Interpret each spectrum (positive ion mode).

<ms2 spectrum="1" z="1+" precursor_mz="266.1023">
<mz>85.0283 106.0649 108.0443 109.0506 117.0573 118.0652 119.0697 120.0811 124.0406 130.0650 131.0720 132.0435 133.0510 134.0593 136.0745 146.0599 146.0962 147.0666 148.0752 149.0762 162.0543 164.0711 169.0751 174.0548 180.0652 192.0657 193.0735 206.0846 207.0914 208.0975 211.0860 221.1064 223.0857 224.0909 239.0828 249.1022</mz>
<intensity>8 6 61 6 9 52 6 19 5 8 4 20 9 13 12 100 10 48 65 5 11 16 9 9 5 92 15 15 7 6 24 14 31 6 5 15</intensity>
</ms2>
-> Likely formula C13H15NO5 ([M+H]+, ion C13H16NO5+). Estimated probability 0.90. Retention 3.3 min.
Peaks:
  85.0283 C4H5O2+ (C9H11NO3 lost)
  106.0649 C7H8N+ (C6H8O5 lost)
  108.0443 C6H6NO+ (C7H10O4 lost)
  118.0652 C8H8N+ (C5H8O5 lost)
  120.0811 C8H10N+ (C5H6O5 lost)
  130.0650 C9H8N+ (C4H8O5 lost)
  132.0435 C8H6NO+ (C5H10O4 lost)
  134.0593 C8H8NO+ (C5H8O4 lost)
  146.0599 C9H8NO+ (C4H8O4 lost)
  146.0962 C10H12N+ (C3H4O5 lost)
  148.0752 C9H10NO+ (C4H6O4 lost)
  162.0543 C9H8NO2+ (C4H8O3 lost)
  164.0711 C9H10NO2+ (C4H6O3 lost)
  174.0548 C10H8NO2+ (C3H8O3 lost)
  180.0652 C9H10NO3+ (C4H6O2 lost)
  192.0657 C10H10NO3+ (C3H6O2 lost)
  193.0735 C10H11NO3+•
  208.0975 C11H14NO3+ (C2H2O2 lost)

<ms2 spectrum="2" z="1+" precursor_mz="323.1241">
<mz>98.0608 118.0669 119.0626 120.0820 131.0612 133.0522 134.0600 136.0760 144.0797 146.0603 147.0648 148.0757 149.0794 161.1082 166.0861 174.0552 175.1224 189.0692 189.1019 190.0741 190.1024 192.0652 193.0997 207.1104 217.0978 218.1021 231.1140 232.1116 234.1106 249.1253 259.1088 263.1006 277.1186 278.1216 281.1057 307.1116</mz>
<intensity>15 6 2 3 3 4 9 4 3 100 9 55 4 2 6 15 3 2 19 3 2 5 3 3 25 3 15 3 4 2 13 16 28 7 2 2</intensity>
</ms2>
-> Likely formula C15H18N2O6 ([M+H]+, ion C15H19N2O6+). Estimated probability 0.92. Retention 3.4 min.
Peaks:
  98.0608 C5H8NO+
  134.0600 C8H8NO+ (C7H11NO5 lost)
  146.0603 C9H8NO+ (C6H11NO5 lost)
  148.0757 C9H10NO+ (C6H9NO5 lost)
  166.0861 C9H12NO2+ (C6H7NO4 lost)
  174.0552 C10H8NO2+ (C5H11NO4 lost)
  189.1019 C11H13N2O+ (C4H6O5 lost)
  192.0652 C10H10NO3+ (C5H9NO3 lost)
  217.0978 C12H13N2O2+ (C3H6O4 lost)
  259.1088 C14H15N2O3+ (CH2O2 + H2O lost)
  277.1186 C14H17N2O4+ (CH2O2 lost)

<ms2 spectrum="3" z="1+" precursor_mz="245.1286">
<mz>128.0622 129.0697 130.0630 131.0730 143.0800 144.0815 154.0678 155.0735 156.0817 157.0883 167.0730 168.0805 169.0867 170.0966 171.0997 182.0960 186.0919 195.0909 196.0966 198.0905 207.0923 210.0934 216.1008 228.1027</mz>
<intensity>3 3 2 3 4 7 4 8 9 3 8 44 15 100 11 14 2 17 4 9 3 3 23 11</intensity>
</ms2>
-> Ion formula C14H17N2O2+; adduct and structure open. Estimated probability 1.00. Retention 3.2 min.
Peaks:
  144.0815 C10H10N+ (C4H7NO2 lost)
  156.0817 C11H10N+ (C3H7NO2 lost)
  168.0805 C12H10N+ (C2H7NO2 lost)
  170.0966 C12H12N+ (C2H5NO2 lost)
  182.0960 C13H12N+ (CH5NO2 lost)
  195.0909 C13H11N2+ (CH6O2 lost)
  198.0905 C13H12NO+ (CH5NO lost)
  216.1008 C13H14NO2+ (CH3N lost)
  228.1027 C14H14NO2+ (NH3 lost)

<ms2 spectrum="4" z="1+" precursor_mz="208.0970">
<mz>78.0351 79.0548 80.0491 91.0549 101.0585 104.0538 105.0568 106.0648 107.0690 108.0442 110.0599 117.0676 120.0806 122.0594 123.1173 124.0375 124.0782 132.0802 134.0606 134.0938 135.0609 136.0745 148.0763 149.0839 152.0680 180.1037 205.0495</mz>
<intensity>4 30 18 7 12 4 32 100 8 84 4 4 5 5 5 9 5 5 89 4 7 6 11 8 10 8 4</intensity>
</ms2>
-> Ion formula C11H14NO3+; adduct and structure open. Estimated probability 1.00. Retention 3.6 min.
Peaks:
  79.0548 C6H7+ (C5H7NO3 lost)
  80.0491 C5H6N+ (C6H8O3 lost)
  91.0549 C7H7+ (C4H7NO3 lost)
  105.0568 C7H7N+•
  106.0648 C7H8N+ (C4H6O3 lost)
  108.0442 C6H6NO+ (C5H8O2 lost)
  110.0599 C6H8NO+ (C5H6O2 lost)
  120.0806 C8H10N+ (C3H4O3 lost)
  122.0594 C7H8NO+ (C4H6O2 lost)
  132.0802 C9H10N+ (C2H4O3 lost)
  134.0606 C8H8NO+ (C3H6O2 lost)
  148.0763 C9H10NO+ (C2H4O2 lost)

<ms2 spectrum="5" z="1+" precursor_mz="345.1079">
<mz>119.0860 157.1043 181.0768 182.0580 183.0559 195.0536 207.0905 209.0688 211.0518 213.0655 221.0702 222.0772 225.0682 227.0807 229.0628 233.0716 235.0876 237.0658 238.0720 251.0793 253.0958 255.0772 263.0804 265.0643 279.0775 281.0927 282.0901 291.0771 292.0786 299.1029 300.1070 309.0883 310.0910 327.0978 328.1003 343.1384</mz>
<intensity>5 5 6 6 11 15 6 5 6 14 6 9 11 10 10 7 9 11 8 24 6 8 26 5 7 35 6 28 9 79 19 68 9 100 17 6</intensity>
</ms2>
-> Likely formula C17H16N2O6 ([M+H]+, ion C17H17N2O6+). Class: Harmala alkaloids. Estimated probability 0.99. Retention 3.9 min.
Peaks:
  119.0860 C9H11+
  181.0768 C12H9N2+ (C5H8O6 lost)
  183.0559 C11H7N2O+ (C6H10O5 lost)
  213.0655 C12H9N2O2+ (C5H8O4 lost)
  221.0702 C14H9N2O+ (C3H8O5 lost)
  227.0807 C13H11N2O2+ (C4H6O4 lost)
  233.0716 C15H9N2O+ (C2H8O5 lost)
  235.0876 C15H11N2O+ (C2H6O5 lost)
  237.0658 C14H9N2O2+ (C3H8O4 lost)
  238.0720 C11H12NO5+ (C6H5NO lost)
  251.0793 C12H13NO5+•
  253.0958 C15H13N2O2+ (C2H4O4 lost)
  255.0772 C14H11N2O3+ (C3H6O3 lost)
  263.0804 C16H11N2O2+ (CH6O4 lost)
  279.0775 C16H11N2O3+ (CH6O3 lost)
  281.0927 C16H13N2O3+ (CH2O2 + H2O lost)
  291.0771 C17H11N2O3+ (3 H2O lost)
  299.1029 C16H15N2O4+ (CH2O2 lost)
  309.0883 C17H13N2O4+ (2 H2O lost)
  327.0978 C17H15N2O5+ (H2O lost)

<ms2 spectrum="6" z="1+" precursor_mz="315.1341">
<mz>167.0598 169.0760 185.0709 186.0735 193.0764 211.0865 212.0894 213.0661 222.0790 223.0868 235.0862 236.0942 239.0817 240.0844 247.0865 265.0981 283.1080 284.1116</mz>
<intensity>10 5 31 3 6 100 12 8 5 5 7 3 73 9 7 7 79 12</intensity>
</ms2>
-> Likely formula C17H18N2O4 ([M+H]+, ion C17H19N2O4+). Class: Harmala alkaloids. Estimated probability 0.96. Retention 3.5 min.
Peaks:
  167.0598 C11H7N2+ (C6H12O4 lost)
  169.0760 C11H9N2+ (C6H10O4 lost)
  185.0709 C11H9N2O+ (C6H10O3 lost)
  193.0764 C13H9N2+ (C4H10O4 lost)
  211.0865 C13H11N2O+ (C4H8O3 lost)
  213.0661 C12H9N2O2+ (C5H10O2 lost)
  223.0868 C14H11N2O+ (C3H8O3 lost)
  235.0862 C15H11N2O+ (C2H8O3 lost)
  239.0817 C14H11N2O2+ (C3H8O2 lost)
  247.0865 C16H11N2O+ (CH8O3 lost)
  265.0981 C16H13N2O2+ (CH6O2 lost)
  283.1080 C16H15N2O3+ (CH4O lost)
Candidates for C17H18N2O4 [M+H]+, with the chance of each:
  18% COC(CC(=O)c1nccc2c1[nH]c1ccccc12)C(O)CO (in silico)
  82% not listed

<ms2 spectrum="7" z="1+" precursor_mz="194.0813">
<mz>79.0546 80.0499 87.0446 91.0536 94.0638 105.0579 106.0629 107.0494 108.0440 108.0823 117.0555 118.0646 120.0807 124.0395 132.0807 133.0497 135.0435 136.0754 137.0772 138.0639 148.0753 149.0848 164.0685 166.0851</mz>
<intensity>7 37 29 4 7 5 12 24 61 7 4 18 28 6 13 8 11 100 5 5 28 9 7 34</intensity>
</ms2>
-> Ion formula C10H12NO3+; adduct and structure open. Estimated probability 0.99. Retention 3.9 min.
Peaks:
  79.0546 C6H7+ (C4H5NO3 lost)
  80.0499 C5H6N+ (C5H6O3 lost)
  87.0446 C4H7O2+ (C6H5NO lost)
  91.0536 C7H7+ (C3H5NO3 lost)
  107.0494 C7H7O+ (C3H5NO2 lost)
  108.0440 C6H6NO+ (C4H6O2 lost)
  117.0555 C5H9O3+ (C5H3N lost)
  118.0646 C8H8N+ (C2H4O3 lost)
  120.0807 C8H10N+ (C2H2O3 lost)
  124.0395 C6H6NO2+ (C4H6O lost)
  132.0807 C9H10N+ (CH2O3 lost)
  135.0435 C8H7O2+ (C2H5NO lost)
  136.0754 C8H10NO+ (C2H2O2 lost)
  148.0753 C9H10NO+ (CH2O2 lost)

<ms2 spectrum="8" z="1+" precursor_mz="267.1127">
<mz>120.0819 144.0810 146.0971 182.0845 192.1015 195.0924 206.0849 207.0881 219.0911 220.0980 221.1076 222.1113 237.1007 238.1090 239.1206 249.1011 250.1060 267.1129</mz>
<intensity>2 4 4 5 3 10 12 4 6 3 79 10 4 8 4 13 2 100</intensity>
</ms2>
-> Likely formula C16H14N2O2 ([M+H]+, ion C16H15N2O2+). Estimated probability 0.93. Retention 3.1 min.
Peaks:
  144.0810 C10H10N+ (C6H5NO2 lost)
  146.0971 C10H12N+ (C6H3NO2 lost)
  195.0924 C13H11N2+ (C3H4O2 lost)
  219.0911 C15H11N2+ (CH4O2 lost)
  221.1076 C15H13N2+ (CH2O2 lost)
  238.1090 C15H14N2O+•
  249.1011 C16H13N2O+ (H2O lost)
  267.1129 precursor

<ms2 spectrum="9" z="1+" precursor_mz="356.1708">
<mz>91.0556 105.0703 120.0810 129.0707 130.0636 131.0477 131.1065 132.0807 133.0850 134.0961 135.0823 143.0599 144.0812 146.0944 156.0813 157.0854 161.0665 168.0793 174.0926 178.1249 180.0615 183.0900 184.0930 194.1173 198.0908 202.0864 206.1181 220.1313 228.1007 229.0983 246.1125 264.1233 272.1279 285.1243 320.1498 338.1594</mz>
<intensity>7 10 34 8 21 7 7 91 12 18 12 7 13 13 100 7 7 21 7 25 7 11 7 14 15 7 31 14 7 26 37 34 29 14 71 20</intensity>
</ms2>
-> Likely formula C17H25NO7 ([M+H]+, ion C17H26NO7+). Class: Carboxylic acids and derivatives. Estimated probability 0.93. Retention 3.3 min.
Peaks:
  105.0703 C8H9+
  120.0810 C8H10N+
  129.0707 C10H9+
  131.1065 C7H15O2+
  132.0807 C9H10N+
  134.0961 C9H12N+
  144.0812 C10H10N+
  156.0813 C11H10N+
  194.1173 C11H16NO2+ (C6H10O5 lost)
  206.1181 C12H16NO2+ (C5H10O5 lost)
  228.1007 C14H14NO2+ (C3H12O5 lost)
  246.1125 C14H16NO3+ (C3H10O4 lost)
  264.1233 C14H18NO4+ (C3H8O3 lost)
  272.1279 C16H18NO3+ (CH8O4 lost)
  320.1498 C17H22NO5+ (2 H2O lost)
  338.1594 C17H24NO6+ (H2O lost)

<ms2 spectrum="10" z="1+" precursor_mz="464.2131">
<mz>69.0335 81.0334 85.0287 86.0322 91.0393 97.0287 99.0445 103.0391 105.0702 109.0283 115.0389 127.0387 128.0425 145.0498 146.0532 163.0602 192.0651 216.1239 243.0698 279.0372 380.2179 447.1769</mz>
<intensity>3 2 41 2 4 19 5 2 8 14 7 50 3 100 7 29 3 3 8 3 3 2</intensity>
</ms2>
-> Likely formula C20H30O11 ([M+NH4]+, ion C20H34NO11+). Class: Organooxygen compounds. Estimated probability 0.97. Retention 3.0 min.
Peaks:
  85.0287 C4H5O2+
  91.0393 C3H7O3+
  97.0287 C5H5O2+
  99.0445 C5H7O2+
  105.0702 C8H9+
  109.0283 C6H5O2+
  115.0389 C5H7O3+
  127.0387 C6H7O3+
  145.0498 C6H9O4+
  163.0602 C6H11O5+
  243.0698 C7H15O9+
Candidates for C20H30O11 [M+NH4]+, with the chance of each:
  13% OCC1OC(OCC2OC(OCCc3ccccc3)C(O)C(O)C2O)C(O)C(O)C1O
  7% Phenethyl sophoroside, OCC1OC(OC2C(OCCc3ccccc3)OC(CO)C(O)C2O)C(O)C(O)C1O
  80% not listed

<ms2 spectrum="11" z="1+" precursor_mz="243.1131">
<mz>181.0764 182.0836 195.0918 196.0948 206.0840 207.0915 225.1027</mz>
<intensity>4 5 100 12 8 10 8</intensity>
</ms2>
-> Likely formula C14H14N2O2 ([M+H]+, ion C14H15N2O2+). Class: Harmala alkaloids. Estimated probability 0.99. Retention 3.2 min.
Peaks:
  181.0764 C12H9N2+ (C2H6O2 lost)
  195.0918 C13H11N2+ (CH4O2 lost)
  207.0915 C14H11N2+ (2 H2O lost)
  225.1027 C14H13N2O+ (H2O lost)
Candidates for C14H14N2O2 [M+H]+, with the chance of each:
  45% Fusarindole C, OCCC(O)c1nccc2c1[nH]c1ccccc12
  13% 2-(10-hydroxyphenazin-5-yl)ethanol, OCCN1c2ccccc2N(O)c2ccccc21
  5% Cordysinin E, OCC(O)Cc1nccc2c1[nH]c1ccccc12
  37% not listed

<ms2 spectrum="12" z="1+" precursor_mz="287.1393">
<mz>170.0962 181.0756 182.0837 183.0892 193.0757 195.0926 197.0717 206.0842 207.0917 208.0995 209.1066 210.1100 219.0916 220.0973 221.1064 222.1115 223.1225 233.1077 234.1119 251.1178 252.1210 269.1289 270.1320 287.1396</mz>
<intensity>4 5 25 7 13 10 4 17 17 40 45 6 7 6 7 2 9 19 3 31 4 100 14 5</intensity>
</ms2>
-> Likely formula C16H18N2O3 ([M+H]+, ion C16H19N2O3+). Class: Harmala alkaloids. Estimated probability 1.00. Retention 3.1 min.
Peaks:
  181.0756 C12H9N2+ (C4H10O3 lost)
  182.0837 C12H10N2+•
  193.0757 C13H9N2+ (C3H10O3 lost)
  197.0717 C12H9N2O+ (C4H10O2 lost)
  206.0842 C14H10N2+•
  207.0917 C14H11N2+ (C2H8O3 lost)
  208.0995 C14H12N2+•
  209.1066 C14H13N2+ (C2H6O3 lost)
  219.0916 C15H11N2+ (CH8O3 lost)
  220.0973 C12H14NO3+ (C4H5N lost)
  221.1064 C15H13N2+ (CH6O3 lost)
  223.1225 C15H15N2+ (CH2O2 + H2O lost)
  233.1077 C16H13N2+ (3 H2O lost)
  251.1178 C16H15N2O+ (2 H2O lost)
  269.1289 C16H17N2O2+ (H2O lost)
  287.1396 precursor
Candidates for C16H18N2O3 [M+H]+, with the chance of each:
  7% 5-(9H-pyrido[3,4-b]indol-1-yl)pentane-1,2,5-triol, OCC(O)CCC(O)c1nccc2c1[nH]c1ccccc12 (in silico)
  5% CC(C(O)CO)C(O)c1nccc2c1[nH]c1ccccc12 (in silico)
  3% OCC(O)C(O)CCc1nccc2c1[nH]c1ccccc12 (in silico)
  85% not listed

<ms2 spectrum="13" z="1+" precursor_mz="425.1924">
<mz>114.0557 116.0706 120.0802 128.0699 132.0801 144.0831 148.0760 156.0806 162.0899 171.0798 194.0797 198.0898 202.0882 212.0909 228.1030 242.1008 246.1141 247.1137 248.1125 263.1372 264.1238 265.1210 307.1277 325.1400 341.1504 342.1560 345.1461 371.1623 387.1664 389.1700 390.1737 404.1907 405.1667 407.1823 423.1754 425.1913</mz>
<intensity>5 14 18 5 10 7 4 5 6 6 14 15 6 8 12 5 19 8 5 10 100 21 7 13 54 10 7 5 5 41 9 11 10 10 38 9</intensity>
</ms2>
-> Likely formula C20H28N2O8 ([M+H]+, ion C20H29N2O8+). Class: Carboxylic acids and derivatives. Estimated probability 0.96. Retention 3.1 min.
Peaks:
  114.0557 C5H8NO2+
  116.0706 C5H10NO2+
  120.0802 C8H10N+
  128.0699 C6H10NO2+
  132.0801 C9H10N+
  148.0760 C9H10NO+
  156.0806 C11H10N+
  171.0798 C12H11O+
  212.0909 C10H14NO4+
  246.1141 C17H14N2+•
  248.1125 C10H18NO6+ (C10H11NO2 lost)
  264.1238 C14H18NO4+ (C6H11NO4 lost)
  265.1210 C18H17O2+ (C2H12N2O6 lost)
  307.1277 C15H19N2O5+ (C5H10O3 lost)
  325.1400 C15H21N2O6+ (C5H8O2 lost)
  341.1504 C19H21N2O4+ (CH8O4 lost)
  389.1700 C20H25N2O6+ (2 H2O lost)
  407.1823 C20H27N2O7+ (H2O lost)
  425.1913 precursor
Candidates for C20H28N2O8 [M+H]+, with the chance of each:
  19% O=C(CNC(Cc1ccccc1)C(=O)N1CCCC1C(=O)O)C(O)C(O)C(O)CO (in silico)
  4% O=C(O)C1CCCN1C(=O)C(Cc1ccccc1)NCC1(O)OC(CO)C(O)C1O (in silico)
  77% not listed

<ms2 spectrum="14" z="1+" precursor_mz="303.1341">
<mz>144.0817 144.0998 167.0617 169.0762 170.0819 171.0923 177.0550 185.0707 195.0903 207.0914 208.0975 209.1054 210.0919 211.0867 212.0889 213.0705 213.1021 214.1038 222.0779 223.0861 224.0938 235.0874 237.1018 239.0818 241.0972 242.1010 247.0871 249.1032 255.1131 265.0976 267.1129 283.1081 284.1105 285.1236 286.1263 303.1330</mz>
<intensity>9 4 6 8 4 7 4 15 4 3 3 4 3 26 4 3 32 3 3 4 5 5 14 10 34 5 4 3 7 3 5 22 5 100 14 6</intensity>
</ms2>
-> Likely formula C16H18N2O4 ([M+H]+, ion C16H19N2O4+). Estimated probability 0.89. Retention 3.1 min.
Peaks:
  169.0762 C11H9N2+ (C5H10O4 lost)
  170.0819 C8H12NO3+ (C8H7NO lost)
  171.0923 C11H11N2+ (C5H8O4 lost)
  185.0707 C11H9N2O+ (C5H10O3 lost)
  211.0867 C13H11N2O+ (C3H8O3 lost)
  213.1021 C13H13N2O+ (C3H6O3 lost)
  235.0874 C15H11N2O+ (CH8O3 lost)
  237.1018 C15H13N2O+ (CH6O3 lost)
  239.0818 C14H11N2O2+ (C2H8O2 lost)
  241.0972 C14H13N2O2+ (C2H6O2 lost)
  255.1131 C15H15N2O2+ (CH4O2 lost)
  267.1129 C16H15N2O2+ (2 H2O lost)
  285.1236 C16H17N2O3+ (H2O lost)
  303.1330 precursor

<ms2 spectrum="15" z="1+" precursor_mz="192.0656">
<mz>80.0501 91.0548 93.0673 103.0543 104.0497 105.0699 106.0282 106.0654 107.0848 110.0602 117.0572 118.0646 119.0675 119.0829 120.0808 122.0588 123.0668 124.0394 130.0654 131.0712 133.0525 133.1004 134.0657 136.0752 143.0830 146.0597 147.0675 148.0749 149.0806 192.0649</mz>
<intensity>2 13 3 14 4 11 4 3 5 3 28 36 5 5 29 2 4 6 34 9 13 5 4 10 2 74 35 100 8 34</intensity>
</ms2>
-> Ion formula C10H10NO3+; adduct and structure open. Estimated probability 1.00. Retention 3.6 min.
Peaks:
  91.0548 C7H7+ (C3H3NO3 lost)
  103.0543 C8H7+ (C2H3NO3 lost)
  105.0699 C8H9+ (C2HNO3 lost)
  117.0572 C8H7N+•
  118.0646 C8H8N+ (C2H2O3 lost)
  120.0808 C8H10N+ (C2O3 lost)
  124.0394 C6H6NO2+ (C4H4O lost)
  130.0654 C9H8N+ (CH2O3 lost)
  133.0525 C8H7NO+•
  136.0752 C8H10NO+ (C2O2 lost)
  146.0597 C9H8NO+ (CH2O2 lost)
  147.0675 C9H9NO+•
  148.0749 C9H10NO+ (CO2 lost)
  192.0649 precursor

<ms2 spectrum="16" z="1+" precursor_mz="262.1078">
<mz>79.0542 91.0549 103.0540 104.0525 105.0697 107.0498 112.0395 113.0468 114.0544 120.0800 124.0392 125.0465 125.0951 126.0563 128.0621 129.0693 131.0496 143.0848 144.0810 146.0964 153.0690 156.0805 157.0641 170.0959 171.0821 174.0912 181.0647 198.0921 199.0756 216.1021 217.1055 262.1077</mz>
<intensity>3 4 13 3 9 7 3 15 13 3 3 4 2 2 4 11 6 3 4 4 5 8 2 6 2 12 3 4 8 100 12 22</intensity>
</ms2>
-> Likely formula C14H15NO4 ([M+H]+, ion C14H16NO4+). Class: Carboxylic acids and derivatives. Estimated probability 0.99. Retention 3.6 min.
Peaks:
  91.0549 C7H7+ (C7H9NO4 lost)
  103.0540 C8H7+ (C6H9NO4 lost)
  105.0697 C8H9+ (C6H7NO4 lost)
  107.0498 C7H7O+ (C7H9NO3 lost)
  114.0544 C5H8NO2+ (C9H8O2 lost)
  129.0693 C10H9+ (C4H7NO4 lost)
  131.0496 C9H7O+ (C5H9NO3 lost)
  144.0810 C10H10N+ (C4H6O4 lost)
  146.0964 C10H12N+ (C4H4O4 lost)
  153.0690 C12H9+ (C2H7NO4 lost)
  156.0805 C11H10N+ (C3H6O4 lost)
  170.0959 C12H12N+ (C2H4O4 lost)
  174.0912 C11H12NO+ (C3H4O3 lost)
  198.0921 C13H12NO+ (CH2O2 + H2O lost)
  199.0756 C13H11O2+ (CH5NO2 lost)
  216.1021 C13H14NO2+ (CH2O2 lost)
  262.1077 precursor

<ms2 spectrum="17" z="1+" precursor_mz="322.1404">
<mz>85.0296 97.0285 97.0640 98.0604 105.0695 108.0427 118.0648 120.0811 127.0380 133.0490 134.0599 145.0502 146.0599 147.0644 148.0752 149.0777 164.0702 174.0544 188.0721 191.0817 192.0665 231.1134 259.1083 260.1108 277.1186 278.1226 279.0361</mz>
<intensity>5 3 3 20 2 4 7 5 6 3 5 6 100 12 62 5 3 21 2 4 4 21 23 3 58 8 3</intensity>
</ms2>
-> Ion formula C15H20N3O5+; adduct and structure open. Estimated probability 0.99. Retention 3.1 min.
Peaks:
  98.0604 C5H8NO+
  118.0648 C8H8N+
  120.0811 C8H10N+
  134.0599 C8H8NO+ (C7H12N2O4 lost)
  145.0502 C6H9O4+ (C9H11N3O lost)
  146.0599 C9H8NO+ (C6H12N2O4 lost)
  148.0752 C9H10NO+ (C6H10N2O4 lost)
  174.0544 C10H8NO2+ (C5H12N2O3 lost)
  231.1134 C13H15N2O2+ (C2H5NO3 lost)
  259.1083 C14H15N2O3+ (CH5NO2 lost)
  277.1186 C14H17N2O4+ (CH3NO lost)

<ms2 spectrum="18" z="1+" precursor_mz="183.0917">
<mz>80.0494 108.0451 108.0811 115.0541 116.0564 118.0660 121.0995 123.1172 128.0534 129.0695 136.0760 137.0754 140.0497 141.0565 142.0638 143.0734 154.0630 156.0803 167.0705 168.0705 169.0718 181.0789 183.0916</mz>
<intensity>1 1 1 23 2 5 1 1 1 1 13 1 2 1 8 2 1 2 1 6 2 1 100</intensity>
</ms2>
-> Ion formula C12H11N2+; adduct and structure open. Class: Harmala alkaloids. Estimated probability 1.00. Retention 3.4 min.
Peaks:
  80.0494 C5H6N+ (C7H5N lost)
  115.0541 C9H7+ (C3H4N2 lost)
  118.0660 C8H8N+ (C4H3N lost)
  129.0695 C10H9+ (C2H2N2 lost)
  140.0497 C10H6N+ (C2H5N lost)
  156.0803 C11H10N+ (HCN lost)
  183.0916 precursor

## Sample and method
Source given for the study: food metagenome
Acquired on: maXis
Preparation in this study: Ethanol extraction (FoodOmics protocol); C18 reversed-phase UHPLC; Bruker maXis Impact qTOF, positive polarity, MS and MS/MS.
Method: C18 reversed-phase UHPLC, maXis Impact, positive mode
Material: tomato
Extract: ethanol
Data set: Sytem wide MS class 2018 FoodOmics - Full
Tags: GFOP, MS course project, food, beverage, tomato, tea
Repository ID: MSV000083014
